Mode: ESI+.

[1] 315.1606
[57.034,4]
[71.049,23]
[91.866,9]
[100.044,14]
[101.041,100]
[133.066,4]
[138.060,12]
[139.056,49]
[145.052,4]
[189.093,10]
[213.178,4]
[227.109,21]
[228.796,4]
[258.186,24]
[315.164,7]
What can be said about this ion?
No annotation. Retention 1.3 min.

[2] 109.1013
[53.039,5] "C4H5+ loss of C4H8"
[55.055,8] "C4H7+ loss of C4H6"
[67.055,89] "C5H7+ loss of C3H6"
[72.937,10]
[79.054,13] "C6H7+ loss of C2H6"
[81.070,48] "C6H9+ loss of C2H4"
[82.065,13]
[90.903,5]
[90.948,5]
[109.101,100] "C8H13+ precursor"
What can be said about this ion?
The ion is C8H13+. Estimated probability 1.00. Retention 1.7 min.

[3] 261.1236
[70.065,100] "C4H8N+ pyrrolinium (proline/pyrrolidine immonium)"
[98.060,12] "C5H8NO+"
[107.049,36] "C7H7O+ hydroxybenzyl"
[136.076,100] "C8H10NO+ tyrosine immonium"
[137.079,4]
[147.044,7] "C9H7O2+"
[154.074,9]
[155.082,18] "C7H11N2O2+ (piece *C1N=C(O)C2CCCN2C1=O)"
[233.129,10] "C13H17N2O2+ loss of CO"
[261.124,85] "C14H17N2O3+ precursor"
Best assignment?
[M+H]+ of cyclo(tyrosyl-prolyl) (C14H16N2O3); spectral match. C1(Cc2ccc(O)cc2)N=C(O)C2CCCN2C1=O. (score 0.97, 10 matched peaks). Retention 1.7 min.

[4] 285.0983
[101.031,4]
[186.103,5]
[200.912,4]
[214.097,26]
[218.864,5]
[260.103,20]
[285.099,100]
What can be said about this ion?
Unassigned. Retention 2.0 min.

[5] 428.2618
[60.056,8]
[70.065,38] "C4H8N+"
[72.081,14] "C4H10N+"
[91.867,3]
[112.087,6] "C5H10N3+"
[113.071,2] "C5H9N2O+"
[115.086,2] "C5H11N2O+"
[116.071,8] "C5H10NO2+"
[127.087,49] "C6H11N2O+"
[130.097,3] "C5H12N3O+"
[133.097,3] "C5H13N2O2+"
[155.082,55] "C7H11N2O2+"
[158.093,7] "C6H12N3O2+"
[158.118,3] "C8H16NO2+"
[169.134,10] "C9H17N2O+"
[175.119,51] "C6H15N4O2+"
[197.129,3] "C10H17N2O2+"
[198.087,4] "C8H12N3O3+"
[215.114,9] "C8H15N4O3+"
[226.155,4] "C11H20N3O2+"
[254.150,5] "C12H20N3O3+"
[366.218,2]
[411.235,9] "C18H31N6O5+ loss of NH3"
[428.262,100] "C18H34N7O5+ precursor"
Best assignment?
Ion C18H34N7O5+, likely [M+H]+ of C18H33N7O5; structure open. Estimated probability 0.99. Retention 3.0 min.

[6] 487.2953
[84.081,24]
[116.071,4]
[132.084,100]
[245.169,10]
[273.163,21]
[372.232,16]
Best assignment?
No confident match or formula. Retention 3.1 min.

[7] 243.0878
[172.087,20] "C10H10N3+ loss of C2HNO2"
[173.091,1]
[190.097,1]
[198.066,3] "C11H8N3O+ loss of CH3NO"
[200.082,5] "C11H10N3O+ loss of HNCO"
[216.077,17] "C11H10N3O2+ loss of HCN"
[217.081,1]
[243.088,100] "C12H11N4O2+ precursor"
Which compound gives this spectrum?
[M+H]+ of lumichrome (C12H10N4O2); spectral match. Cc1cc2nc3[nH]c(=O)[nH]c(=O)c3nc2cc1C. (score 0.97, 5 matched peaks). Retention 3.2 min.

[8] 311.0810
[92.049,20] "C6H6N+"
[108.044,37] "C6H6NO+"
[154.061,3] "C6H8N3O2+"
[155.069,6]
[156.011,69] "C6H6NO2S+"
[156.077,81] "C6H10N3O2+"
[173.058,3]
[218.023,13] "C6H8N3O4S+ loss of C6H7N"
[245.103,19] "C12H13N4O2+ loss of H2O2S"
[311.081,100] "C12H15N4O4S+ precursor"
Identity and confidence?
[M+H]+, C12H14N4O4S, COc1cc(NS(=O)(=O)c2ccc(N)cc2)nc(OC)n1, Sulfadimethoxine [level 2] Alternative with the same formula: Sulfadoxine (COc1ncnc(NS(=O)(=O)c2ccc(N)cc2)c1OC). Retention 3.6 min.

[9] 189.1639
[55.055,2] "C4H7+"
[57.070,3] "C4H9+"
[67.055,6] "C5H7+"
[69.070,3] "C5H9+"
[79.054,4] "C6H7+"
[81.070,12] "C6H9+"
[91.054,17] "C7H7+ loss of C7H14"
[93.070,9] "C7H9+ loss of C7H12"
[95.086,19] "C7H11+ loss of C7H10"
[105.070,17] "C8H9+ loss of C6H12"
[107.086,18] "C8H11+ loss of C6H10"
[107.906,2]
[109.101,7] "C8H13+ loss of C6H8"
[117.070,2] "C9H9+ loss of C5H12"
[119.086,30] "C9H11+ loss of C5H10"
[121.101,8] "C9H13+ loss of C5H8"
[133.101,43] "C10H13+ loss of C4H8"
[134.104,3]
[147.117,28] "C11H15+ loss of C3H6"
[161.096,2]
[161.133,11] "C12H17+ loss of C2H4"
[166.943,4]
[189.164,100] "C14H21+ precursor"
Annotation?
The ion is C14H21+. Estimated probability 1.00. Retention 4.0 min.

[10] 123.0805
[55.055,2] "C4H7+ loss of C4H4O"
[57.070,2] "C4H9+ loss of C4H2O"
[67.055,20] "C5H7+ loss of C3H4O"
[79.054,12] "C6H7+ loss of C2H4O"
[81.070,37] "C6H9+ loss of C2H2O"
[93.070,4] "C7H9+ loss of CH2O"
[94.073,2]
[95.049,3] "C6H7O+ loss of C2H4"
[95.086,22] "C7H11+ loss of CO"
[105.070,3] "C8H9+ loss of H2O"
[108.057,2]
[123.080,100] "C8H11O+ precursor"
What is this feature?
The ion is C8H11O+. Estimated probability 1.00. Retention 4.3 min.

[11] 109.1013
[55.055,6] "C4H7+ loss of C4H6"
[67.055,100] "C5H7+ loss of C3H6"
[68.058,4]
[69.070,4] "C5H9+ loss of C3H4"
[79.054,16] "C6H7+ loss of C2H6"
[81.070,39] "C6H9+ loss of C2H4"
[109.101,81] "C8H13+ precursor"
What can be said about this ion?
The ion is C8H13+. Estimated probability 1.00. Retention 4.3 min.

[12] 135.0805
[53.940,9]
[55.018,9] "C3H3O+ loss of C6H8"
[55.055,5] "C4H7+ loss of C5H4O"
[55.935,10]
[67.055,15] "C5H7+ loss of C4H4O"
[72.937,7]
[79.054,47] "C6H7+ loss of C3H4O"
[81.070,6] "C6H9+ loss of C3H2O"
[91.054,28] "C7H7+ loss of C2H4O"
[93.070,100] "C7H9+ loss of C2H2O"
[98.096,34]
[99.100,6]
[105.070,6] "C8H9+ loss of CH2O"
[107.049,22] "C7H7O+ loss of C2H4"
[107.086,66] "C8H11+ loss of CO"
[116.107,7]
[117.070,16] "C9H9+ loss of H2O"
[119.049,21] "C8H7O+ loss of CH4"
[119.086,5]
[126.955,18]
[135.080,96] "C9H11O+ precursor"
Best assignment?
The ion is C9H11O+. Estimated probability 1.00. Retention 4.6 min.

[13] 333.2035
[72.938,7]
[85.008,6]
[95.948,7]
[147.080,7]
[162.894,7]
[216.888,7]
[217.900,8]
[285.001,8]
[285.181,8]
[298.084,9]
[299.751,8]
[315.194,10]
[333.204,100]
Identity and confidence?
No confident match or formula. Retention 4.8 min.

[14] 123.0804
[53.940,1]
[55.055,1] "C4H7+ loss of C4H4O"
[64.928,2]
[65.039,1] "C5H5+ loss of C3H6O"
[67.055,6] "C5H7+ loss of C3H4O"
[79.054,3] "C6H7+ loss of C2H4O"
[81.070,14] "C6H9+ loss of C2H2O"
[83.060,1]
[93.070,1] "C7H9+ loss of CH2O"
[95.049,2] "C6H7O+ loss of C2H4"
[95.086,7] "C7H11+ loss of CO"
[96.081,1]
[105.070,1] "C8H9+ loss of H2O"
[106.074,1]
[107.060,1]
[108.057,1]
[123.080,100] "C8H11O+ precursor"
What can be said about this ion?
The ion is C8H11O+. Estimated probability 1.00. Retention 5.1 min.

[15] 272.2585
[86.060,10] "C4H8NO+"
[100.076,19] "C5H10NO+"
[254.248,100] "C16H32NO+ loss of H2O"
[255.252,9]
[272.258,31] "C16H34NO2+ precursor"
What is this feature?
Ion C16H34NO2+, likely [M+H]+ of C16H33NO2; structure open. Estimated probability 0.81. Retention 5.1 min.
Structure candidates for C16H33NO2 [M+H]+, most likely first: CCCCCCCCCCCCN1CCOC(O)C1 (in silico): 0.11; other: 0.89

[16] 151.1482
[57.070,35] "C4H9+ loss of C7H10"
[67.055,12] "C5H7+ loss of C6H12"
[81.070,11] "C6H9+ loss of C5H10"
[95.086,64] "C7H11+ loss of C4H8"
[105.070,4]
[107.086,6] "C8H11+ loss of C3H8"
[109.065,4]
[109.101,84] "C8H13+ loss of C3H6"
[110.105,4]
[123.117,13] "C9H15+ loss of C2H4"
[151.148,100] "C11H19+ precursor"
Identity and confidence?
The ion is C11H19+. Estimated probability 1.00. Retention 5.2 min.

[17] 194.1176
[58.066,18] "C3H8N+"
[107.049,3] "C7H7O+ loss of C4H9NO"
[109.101,3] "C8H13+ loss of C3H3NO2"
[121.101,3] "C9H13+ loss of C2H3NO2"
[135.044,58] "C8H7O2+ loss of C3H9N"
[135.117,3] "C10H15+ loss of CHNO2"
[194.117,100] "C11H16NO2+ precursor"
What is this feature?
The ion is C11H16NO2+. Estimated probability 1.00. Retention 5.3 min.
Structure candidates for C11H16NO2 [M]+, most likely first: (4-carboxyphenyl)methyl-trimethylazanium, C[N+](C)(C)Cc1ccc(C(=O)O)cc1: 0.30; other: 0.70

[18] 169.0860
[69.034,7] "C4H5O+"
[70.065,19]
[79.055,10] "C6H7+ loss of C3H6O3"
[81.070,36] "C6H9+ loss of C3H4O3"
[107.085,7] "C8H11+ loss of CH2O3"
[109.065,100] "C7H9O+ loss of C2H4O2"
[109.101,14]
[111.044,17] "C6H7O2+ loss of C3H6O"
[123.080,65] "C8H11O+ loss of CH2O2"
[123.117,10]
[127.075,13] "C7H11O2+ loss of C2H2O"
[127.869,9]
[146.982,10]
[147.879,7]
[151.086,11]
[152.107,8]
[169.085,16] "C9H13O3+ precursor"
What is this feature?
Best formula C9H12O3 as [M+H]+; not identified further. Retention 5.4 min.

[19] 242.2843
[57.070,26] "C4H9+"
[71.086,30] "C5H11+"
[101.903,5]
[113.906,6]
[130.159,13] "C8H20N+"
[223.941,6]
[242.285,100] "C16H36N+ precursor"
Which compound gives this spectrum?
The ion is C16H36N+. Estimated probability 1.00. Retention 5.4 min.

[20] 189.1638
[55.055,3] "C4H7+"
[57.070,2] "C4H9+"
[67.055,4] "C5H7+"
[69.034,3]
[69.070,3] "C5H9+"
[79.054,7] "C6H7+"
[81.070,13] "C6H9+"
[83.086,2] "C6H11+"
[91.054,17] "C7H7+ loss of C7H14"
[93.070,7] "C7H9+ loss of C7H12"
[95.085,16] "C7H11+ loss of C7H10"
[105.070,23] "C8H9+ loss of C6H12"
[107.086,24] "C8H11+ loss of C6H10"
[108.089,3]
[109.101,8] "C8H13+ loss of C6H8"
[119.086,39] "C9H11+ loss of C5H10"
[121.101,6] "C9H13+ loss of C5H8"
[124.112,3]
[126.100,2]
[131.085,3] "C10H11+ loss of C4H10"
[133.101,46] "C10H13+ loss of C4H8"
[134.104,3]
[147.117,32] "C11H15+ loss of C3H6"
[161.096,5]
[161.133,11] "C12H17+ loss of C2H4"
[166.944,7]
[189.164,100] "C14H21+ precursor"
Best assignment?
The ion is C14H21+. Estimated probability 1.00. Retention 5.4 min.
Structure candidates for C14H22O [M+H-H2O]+, most likely first: C=C(C)C1CCC2(C)CCC(O)C=C2C1: 0.09; CC1(O)CCC2C=CCC3C(C21)C3(C)C (in silico): 0.03; CC1=CC2(C=CC(C)O2)C(C(C)C)CC1: 0.03; other: 0.85

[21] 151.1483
[55.055,10] "C4H7+ loss of C7H12"
[57.070,7] "C4H9+ loss of C7H10"
[58.066,6]
[59.073,8]
[67.055,35] "C5H7+ loss of C6H12"
[69.070,10] "C5H9+ loss of C6H10"
[81.070,57] "C6H9+ loss of C5H10"
[93.070,5] "C7H9+ loss of C4H10"
[95.086,100] "C7H11+ loss of C4H8"
[105.070,6]
[107.085,6] "C8H11+ loss of C3H8"
[109.065,20]
[109.101,49] "C8H13+ loss of C3H6"
[109.903,5]
[122.105,5]
[123.081,12]
[123.117,10] "C9H15+ loss of C2H4"
[124.075,14]
[151.148,21] "C11H19+ precursor"
Annotation?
The ion is C11H19+. Estimated probability 1.00. Retention 5.9 min.

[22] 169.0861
[54.064,5]
[55.055,7] "C4H7+"
[67.055,25] "C5H7+"
[69.034,8] "C4H5O+"
[69.070,18] "C5H9+"
[70.066,9]
[79.055,5] "C6H7+ loss of C3H6O3"
[81.070,70] "C6H9+ loss of C3H4O3"
[83.086,16] "C6H11+ loss of C3H2O3"
[85.065,7] "C5H9O+ loss of C4H4O2"
[95.086,85] "C7H11+ loss of C2H2O3"
[109.065,100] "C7H9O+ loss of C2H4O2"
[109.101,17]
[111.044,28] "C6H7O2+ loss of C3H6O"
[111.080,6] "C7H11O+ loss of C2H2O2"
[123.080,45] "C8H11O+ loss of CH2O2"
[123.117,6]
[124.112,9]
[127.075,7] "C7H11O2+ loss of C2H2O"
[141.090,6] "C8H13O2+ loss of CO"
[151.076,9] "C9H11O2+ loss of H2O"
[151.087,10]
[152.106,6]
[169.085,12] "C9H13O3+ precursor"
Best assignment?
Ion C9H13O3+, likely [M+H]+ of C9H12O3; structure open. Estimated probability 0.74. Retention 5.9 min.
Structure candidates for C9H12O3 [M+H]+, most likely first: 3-methyl-2-(3-oxobutyl)-2H-furan-5-one, CC(=O)CCC1OC(=O)C=C1C: 0.15; CC(=O)CCC1=C(C)COC1=O (in silico): 0.08; 3,5-dimethyl-5-(2-oxopropyl)furan-2-one, CC(=O)CC1(C)C=C(C)C(=O)O1: 0.05; 2-(3-oxobutyl)cyclopentane-1,3-dione, CC(=O)CCC1C(=O)CCC1=O: 0.03; other: 0.69

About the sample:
Sample origin: Pseudomonas psychrophila
Mass spectrometer: Q Exactive
Study design: Extracts of Pseudomonas psychrophila isolates from cheese were profiled by untargeted LC-MS/MS. Some cultures were grown with added iron (3 mM Fe), alongside blanks and standard mixes.
Preparation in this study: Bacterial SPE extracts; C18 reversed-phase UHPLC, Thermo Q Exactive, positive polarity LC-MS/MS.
Dose: 3 mM
Treatment: 3 mM iron added
Method: C18 RP, positive, Q Exactive
Study: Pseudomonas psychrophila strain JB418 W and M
Tags: bacteria, cheese culture
